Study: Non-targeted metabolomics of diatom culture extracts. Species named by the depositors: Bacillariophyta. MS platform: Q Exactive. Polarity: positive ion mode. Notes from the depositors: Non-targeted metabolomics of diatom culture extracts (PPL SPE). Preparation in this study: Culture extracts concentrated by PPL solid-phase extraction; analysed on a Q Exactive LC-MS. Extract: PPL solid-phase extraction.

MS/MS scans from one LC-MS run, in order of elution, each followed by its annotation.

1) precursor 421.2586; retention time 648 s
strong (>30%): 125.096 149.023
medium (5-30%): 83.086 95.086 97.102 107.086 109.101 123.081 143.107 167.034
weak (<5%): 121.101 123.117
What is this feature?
Ion formula probably C24H37O6+.
Assigned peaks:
167.034 = C8H7O4+
149.023 = C8H5O3+
143.107 = C8H15O2+
125.096 = C8H13O+
123.117 = C9H15+
109.101 = C8H13+
107.086 = C8H11+
97.102 = C7H13+
95.086 = C7H11+
83.086 = C6H11+

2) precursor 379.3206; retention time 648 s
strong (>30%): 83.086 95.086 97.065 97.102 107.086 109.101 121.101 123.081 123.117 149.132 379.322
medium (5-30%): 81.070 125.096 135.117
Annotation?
Composition C24H43O3+; not identified further.
Assigned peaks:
379.322 = C24H43O3+ (precursor)
149.132 = C11H17+
135.117 = C10H15+
125.096 = C8H13O+
123.117 = C9H15+
109.101 = C8H13+
107.086 = C8H11+
97.102 = C7H13+
97.065 = C6H9O+
95.086 = C7H11+
83.086 = C6H11+
81.070 = C6H9+

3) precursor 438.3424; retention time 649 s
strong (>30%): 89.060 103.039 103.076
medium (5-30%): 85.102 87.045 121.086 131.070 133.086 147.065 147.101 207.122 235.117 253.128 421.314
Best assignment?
Ion C22H48NO7+, likely [M+NH4]+ of C22H44O7; structure open.
Assigned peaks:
253.128 = C10H21O7+
235.117 = C10H19O6+
207.122 = C9H19O5+
147.101 = C7H15O3+
147.065 = C6H11O4+
133.086 = C6H13O3+
131.070 = C6H11O3+
103.076 = C5H11O2+
103.039 = C4H7O3+
89.060 = C4H9O2+
87.045 = C4H7O2+
85.102 = C6H13+
Candidates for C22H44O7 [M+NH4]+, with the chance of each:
3,6,9,12,15-Pentaoxaheptacosanoicacid, CCCCCCCCCCCCOCCOCCOCCOCCOCC(=O)O (0.49)
not listed (0.51)
